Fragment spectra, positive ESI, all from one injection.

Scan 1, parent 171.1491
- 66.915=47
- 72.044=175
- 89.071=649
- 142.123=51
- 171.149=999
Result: Ion C9H19N2O+, likely [M+H]+ of C9H18N2O; structure open. RT 12.4 min.
Peaks: 72.044 C3H6NO+ (C6H13N lost); 89.071 C3H9N2O+ (C6H10 lost); 142.123 C8H16NO+ (CH3N lost); 171.149 precursor
Candidates for C9H18N2O [M+H]+, with the chance of each: 3-Cyclohexyl-1,1-dimethylurea, CN(C)C(=O)NC1CCCCC1: 40%; other: 60%

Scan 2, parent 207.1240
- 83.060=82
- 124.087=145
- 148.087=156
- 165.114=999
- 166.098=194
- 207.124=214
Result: Ion C10H15N4O+, likely [M+H]+ of C10H14N4O; structure open. RT 12.5 min.
Peaks: 83.060 C4H7N2+ (C6H8N2O lost); 124.087 C6H10N3+ (C4H5NO lost); 148.087 C8H10N3+ (C2H5NO lost); 165.114 C8H13N4+ (C2H2O lost); 166.098 C8H12N3O+ (C2H3N lost); 207.124 precursor

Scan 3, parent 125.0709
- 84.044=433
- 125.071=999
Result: Ion formula C6H9N2O+; adduct and structure open. RT 12.5 min.
Peaks: 84.044 C4H6NO+ (C2H3N lost); 125.071 precursor

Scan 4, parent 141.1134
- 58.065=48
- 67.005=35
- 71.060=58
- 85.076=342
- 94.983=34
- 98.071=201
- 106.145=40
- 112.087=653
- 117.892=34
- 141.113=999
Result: Level 2: Methenamine | C6H12N4 | [M+H]+ | C1N2CN3CN1CN(C2)C3. Belongs to Organoheterocyclic compounds > Triazinanes. RT 12.5 min.
Peaks: 58.065 C3H8N+ (C3H5N3 lost); 71.060 C3H7N2+ (C3H6N2 lost); 85.076 C4H9N2+ (C2H4N2 lost); 98.071 C4H8N3+ (C2H5N lost); 112.087 C5H10N3+ (CH3N lost); 141.113 precursor

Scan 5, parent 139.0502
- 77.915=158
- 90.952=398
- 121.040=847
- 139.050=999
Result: Ion C6H7N2O2+, likely [M+H]+ of C6H6N2O2; structure open. RT 12.5 min.
Peaks: 121.040 C6H5N2O+ (H2O lost); 139.050 precursor
Candidates for C6H6N2O2 [M+H]+, with the chance of each: Urocanic acid, O=C(O)C=Cc1cnc[nH]1: 36%; Nicoxamat, O=C(NO)c1cccnc1: 8%; 2-aminonicotinic acid, Nc1ncccc1C(=O)O: 6%; other: 50%

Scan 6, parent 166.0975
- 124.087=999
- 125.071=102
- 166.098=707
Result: Ion C8H12N3O+, likely [M+H]+ of C8H11N3O; structure open. Class: Organonitrogen compounds. RT 12.5 min.
Peaks: 124.087 C6H10N3+ (C2H2O lost); 125.071 C6H9N2O+ (C2H3N lost); 166.098 precursor
Candidates for C8H11N3O [M+H]+, with the chance of each: N-(4,6-dimethylpyrimidin-2-yl)acetamide, CC(=O)Nc1nc(C)cc(C)n1: 5%; N-(2,5-dimethylpyrimidin-4-yl)acetamide, CC(=O)Nc1nc(C)ncc1C (in silico): 5%; other: 90%

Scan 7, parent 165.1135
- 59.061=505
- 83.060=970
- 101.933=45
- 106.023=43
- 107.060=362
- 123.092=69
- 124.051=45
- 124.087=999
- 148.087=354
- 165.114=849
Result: Ion formula C8H13N4+; adduct and structure open. RT 12.6 min.
Peaks: 59.061 C2H7N2+ (C6H6N2 lost); 83.060 C4H7N2+ (C4H6N2 lost); 107.060 C6H7N2+ (C2H6N2 lost); 123.092 C7H11N2+ (CH2N2 lost); 124.087 C6H10N3+ (C2H3N lost); 148.087 C8H10N3+ (NH3 lost); 165.114 precursor

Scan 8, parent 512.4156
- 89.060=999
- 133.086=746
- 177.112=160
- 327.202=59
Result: Ion C26H58NO8+, likely [M+NH4]+ of C26H54O8; structure open. Class: Organooxygen compounds. RT 12.6 min.
Peaks: 89.060 C4H9O2+; 133.086 C6H13O3+; 177.112 C8H17O4+; 327.202 C14H31O8+ (C12H27N lost)
Candidates for C26H54O8 [M+NH4]+, with the chance of each: Dodecylheptaglycol, CCCCCCCCCCCCOCCOCCOCCOCCOCCOCCOCCO: 16%; CCCCCCCCCCC(C)OCCOCCOCCOCCOCCOCCOCCO (in silico): 4%; other: 80%

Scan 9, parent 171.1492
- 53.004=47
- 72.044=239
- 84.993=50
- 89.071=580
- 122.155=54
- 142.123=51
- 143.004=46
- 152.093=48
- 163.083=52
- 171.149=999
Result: Ion C9H19N2O+, likely [M+H]+ of C9H18N2O; structure open. RT 12.6 min.
Peaks: 72.044 C3H6NO+ (C6H13N lost); 89.071 C3H9N2O+ (C6H10 lost); 142.123 C8H16NO+ (CH3N lost); 171.149 precursor
Candidates for C9H18N2O [M+H]+, with the chance of each: 3-Cyclohexyl-1,1-dimethylurea, CN(C)C(=O)NC1CCCCC1: 12%; N-ethyl-4,4,6-trimethyl-1,3-oxazinan-2-imine, CCN=C1NC(C)(C)CC(C)O1: 4%; other: 84%

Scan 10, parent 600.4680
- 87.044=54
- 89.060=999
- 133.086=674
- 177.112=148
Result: Polidocanol, CCCCCCCCCCCCOCCOCCOCCOCCOCCOCCOCCOCCOCCO or a close isomer (C30H62O10, [M+NH4]+). RT 12.6 min.
Peaks: 87.044 C4H7O2+; 89.060 C4H9O2+; 133.086 C6H13O3+; 177.112 C8H17O4+
Candidates for C30H62O10 [M+NH4]+, with the chance of each: Polidocanol, CCCCCCCCCCCCOCCOCCOCCOCCOCCOCCOCCOCCOCCO: 43%; other: 57%

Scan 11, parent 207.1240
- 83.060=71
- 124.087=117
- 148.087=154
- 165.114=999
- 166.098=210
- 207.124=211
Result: Ion C10H15N4O+, likely [M+H]+ of C10H14N4O; structure open. RT 12.6 min.
Peaks: 83.060 C4H7N2+ (C6H8N2O lost); 124.087 C6H10N3+ (C4H5NO lost); 148.087 C8H10N3+ (C2H5NO lost); 165.114 C8H13N4+ (C2H2O lost); 166.098 C8H12N3O+ (C2H3N lost); 207.124 precursor

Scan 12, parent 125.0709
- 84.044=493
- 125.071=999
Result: Ion formula C6H9N2O+; adduct and structure open. RT 12.7 min.
Peaks: 84.044 C4H6NO+ (C2H3N lost); 125.071 precursor

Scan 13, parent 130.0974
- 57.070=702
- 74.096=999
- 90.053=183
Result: Ion C5H12N3O+, likely [M+H]+ of C5H11N3O; structure open. RT 12.7 min.
Peaks: 57.070 C4H9+ (CH3N3O lost); 74.096 C4H12N+ (CN2O lost)

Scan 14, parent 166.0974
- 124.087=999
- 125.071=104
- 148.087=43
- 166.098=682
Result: Ion formula C8H12N3O+; adduct and structure open. Class: Organonitrogen compounds. RT 12.7 min.
Peaks: 124.087 C6H10N3+ (C2H2O lost); 125.071 C6H9N2O+ (C2H3N lost); 148.087 C8H10N3+ (H2O lost); 166.098 precursor

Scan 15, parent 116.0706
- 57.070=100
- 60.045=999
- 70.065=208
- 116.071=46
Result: Ion C5H10NO2+, likely [M+H]+ of C5H9NO2; structure open. RT 12.7 min.
Peaks: 57.070 C4H9+ (CHNO2 lost); 60.045 C2H6NO+ (C3H4O lost); 70.065 C4H8N+ (CH2O2 lost); 116.071 precursor

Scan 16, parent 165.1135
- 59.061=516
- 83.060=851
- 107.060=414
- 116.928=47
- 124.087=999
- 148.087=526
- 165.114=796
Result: Ion formula C8H13N4+; adduct and structure open. RT 12.7 min.
Peaks: 59.061 C2H7N2+ (C6H6N2 lost); 83.060 C4H7N2+ (C4H6N2 lost); 107.060 C6H7N2+ (C2H6N2 lost); 124.087 C6H10N3+ (C2H3N lost); 148.087 C8H10N3+ (NH3 lost); 165.114 precursor

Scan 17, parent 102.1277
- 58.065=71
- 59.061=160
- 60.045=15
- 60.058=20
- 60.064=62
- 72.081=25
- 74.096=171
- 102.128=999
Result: Ion C6H16N+, likely [M+H]+ of C6H15N; structure open. Class: Organonitrogen compounds. RT 12.7 min.
Peaks: 58.065 C3H8N+ (C3H8 lost); 72.081 C4H10N+ (C2H6 lost); 74.096 C4H12N+ (C2H4 lost); 102.128 precursor
Candidates for C6H15N [M+H]+, with the chance of each: Triethylamine, CCN(CC)CC: 47%; other: 53%

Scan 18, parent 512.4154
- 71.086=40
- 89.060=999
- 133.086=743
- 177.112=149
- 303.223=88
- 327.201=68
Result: Ion C26H58NO8+, likely [M+NH4]+ of C26H54O8; structure open. RT 12.7 min.
Peaks: 71.086 C5H11+; 89.060 C4H9O2+; 133.086 C6H13O3+; 177.112 C8H17O4+; 327.201 C14H31O8+ (C12H27N lost)
Candidates for C26H54O8 [M+NH4]+, with the chance of each: Dodecylheptaglycol, CCCCCCCCCCCCOCCOCCOCCOCCOCCOCCOCCO: 16%; CCCCCCCCCCC(C)OCCOCCOCCOCCOCCOCCOCCO (in silico): 4%; other: 80%

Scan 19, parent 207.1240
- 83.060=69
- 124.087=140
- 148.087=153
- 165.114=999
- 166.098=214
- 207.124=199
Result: Ion C10H15N4O+, likely [M+H]+ of C10H14N4O; structure open. RT 12.8 min.
Peaks: 83.060 C4H7N2+ (C6H8N2O lost); 124.087 C6H10N3+ (C4H5NO lost); 148.087 C8H10N3+ (C2H5NO lost); 165.114 C8H13N4+ (C2H2O lost); 166.098 C8H12N3O+ (C2H3N lost); 207.124 precursor

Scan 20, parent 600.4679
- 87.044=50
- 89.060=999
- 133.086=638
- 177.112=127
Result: Polidocanol, CCCCCCCCCCCCOCCOCCOCCOCCOCCOCCOCCOCCOCCO or a close isomer (C30H62O10, [M+NH4]+). Class: Organooxygen compounds. RT 12.8 min.
Peaks: 87.044 C4H7O2+; 89.060 C4H9O2+; 133.086 C6H13O3+; 177.112 C8H17O4+
Candidates for C30H62O10 [M+NH4]+, with the chance of each: Polidocanol, CCCCCCCCCCCCOCCOCCOCCOCCOCCOCCOCCOCCOCCO: 42%; other: 58%

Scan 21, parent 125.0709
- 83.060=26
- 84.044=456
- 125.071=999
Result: Ion formula C6H9N2O+; adduct and structure open. RT 12.8 min.
Peaks: 83.060 C4H7N2+ (C2H2O lost); 84.044 C4H6NO+ (C2H3N lost); 125.071 precursor

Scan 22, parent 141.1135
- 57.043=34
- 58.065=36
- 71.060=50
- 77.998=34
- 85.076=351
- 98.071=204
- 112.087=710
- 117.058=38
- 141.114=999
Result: Putatively Methenamine (C6H12N4, [M+H]+): C1N2CN3CN1CN(C2)C3 Stereochemistry is not determined. (Organoheterocyclic compounds / Triazinanes). RT 12.8 min.
Peaks: 58.065 C3H8N+ (C3H5N3 lost); 71.060 C3H7N2+ (C3H6N2 lost); 85.076 C4H9N2+ (C2H4N2 lost); 98.071 C4H8N3+ (C2H5N lost); 112.087 C5H10N3+ (CH3N lost); 141.114 precursor

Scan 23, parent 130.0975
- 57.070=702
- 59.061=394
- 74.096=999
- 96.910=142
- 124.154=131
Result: Ion formula C5H12N3O+; adduct and structure open. RT 12.8 min.
Peaks: 57.070 C4H9+ (CH3N3O lost); 59.061 C2H7N2+ (C3H5NO lost); 74.096 C4H12N+ (CN2O lost)

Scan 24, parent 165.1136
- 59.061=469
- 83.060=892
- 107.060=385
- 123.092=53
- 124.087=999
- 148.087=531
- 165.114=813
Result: Ion formula C8H13N4+; adduct and structure open. RT 12.9 min.
Peaks: 59.061 C2H7N2+ (C6H6N2 lost); 83.060 C4H7N2+ (C4H6N2 lost); 107.060 C6H7N2+ (C2H6N2 lost); 123.092 C7H11N2+ (CH2N2 lost); 124.087 C6H10N3+ (C2H3N lost); 148.087 C8H10N3+ (NH3 lost); 165.114 precursor

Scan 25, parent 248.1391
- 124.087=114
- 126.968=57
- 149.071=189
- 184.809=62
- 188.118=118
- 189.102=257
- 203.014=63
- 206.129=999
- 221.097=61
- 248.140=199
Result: Ion C13H18N3O2+, likely [M+H]+ of C13H17N3O2; structure open. RT 12.9 min.
Peaks: 124.087 C6H10N3+ (C7H8O2 lost); 149.071 C8H9N2O+ (C5H9NO lost); 188.118 C11H14N3+ (C2H4O2 lost); 189.102 C11H13N2O+ (C2H5NO lost); 206.129 C11H16N3O+ (C2H2O lost); 248.140 precursor

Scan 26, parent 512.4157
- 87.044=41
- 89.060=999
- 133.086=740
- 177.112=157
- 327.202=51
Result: Ion C26H58NO8+, likely [M+NH4]+ of C26H54O8; structure open. Class: Organooxygen compounds. RT 12.9 min.
Peaks: 87.044 C4H7O2+; 89.060 C4H9O2+; 133.086 C6H13O3+; 177.112 C8H17O4+; 327.202 C14H31O8+ (C12H27N lost)
Candidates for C26H54O8 [M+NH4]+, with the chance of each: Dodecylheptaglycol, CCCCCCCCCCCCOCCOCCOCCOCCOCCOCCOCCO: 17%; CCCCCCCCCCC(C)OCCOCCOCCOCCOCCOCCOCCO (in silico): 4%; other: 79%

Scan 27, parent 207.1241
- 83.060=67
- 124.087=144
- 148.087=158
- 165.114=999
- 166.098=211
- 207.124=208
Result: Ion C10H15N4O+, likely [M+H]+ of C10H14N4O; structure open. RT 12.9 min.
Peaks: 83.060 C4H7N2+ (C6H8N2O lost); 124.087 C6H10N3+ (C4H5NO lost); 148.087 C8H10N3+ (C2H5NO lost); 165.114 C8H13N4+ (C2H2O lost); 166.098 C8H12N3O+ (C2H3N lost); 207.124 precursor

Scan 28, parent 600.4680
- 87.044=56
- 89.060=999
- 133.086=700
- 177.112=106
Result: Polidocanol, CCCCCCCCCCCCOCCOCCOCCOCCOCCOCCOCCOCCOCCO or a close isomer (C30H62O10, [M+NH4]+). Class: Organooxygen compounds. RT 12.9 min.
Peaks: 87.044 C4H7O2+; 89.060 C4H9O2+; 133.086 C6H13O3+; 177.112 C8H17O4+
Candidates for C30H62O10 [M+NH4]+, with the chance of each: Polidocanol, CCCCCCCCCCCCOCCOCCOCCOCCOCCOCCOCCOCCOCCO: 44%; other: 56%

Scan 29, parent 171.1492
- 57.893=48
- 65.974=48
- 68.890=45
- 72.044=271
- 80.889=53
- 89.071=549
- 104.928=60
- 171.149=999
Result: Ion C9H19N2O+, likely [M+H]+ of C9H18N2O; structure open. RT 12.9 min.
Peaks: 72.044 C3H6NO+ (C6H13N lost); 89.071 C3H9N2O+ (C6H10 lost); 171.149 precursor
Candidates for C9H18N2O [M+H]+, with the chance of each: 3-Cyclohexyl-1,1-dimethylurea, CN(C)C(=O)NC1CCCCC1: 12%; other: 88%

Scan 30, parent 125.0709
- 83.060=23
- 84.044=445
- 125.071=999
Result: Ion formula C6H9N2O+; adduct and structure open. RT 13.0 min.
Peaks: 83.060 C4H7N2+ (C2H2O lost); 84.044 C4H6NO+ (C2H3N lost); 125.071 precursor

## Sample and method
Sample origin: Komagataella phaffii
MS platform: Q Exactive HF
Study design: HILIC LC-MS/MS metabolomics of the yeast Komagataella phaffii, acquired in positive ion mode on a Q Exactive HF. The dataset holds a single run, so it supports no group comparison.
Carbon isotope: 12C (unlabelled)
Method: HILIC BEH Amide, positive mode, ddMS2, Q Exactive HF
Dataset: Komagataella phaffii metabolites BEH Amide 10mM HCOONH4 15min
Accession: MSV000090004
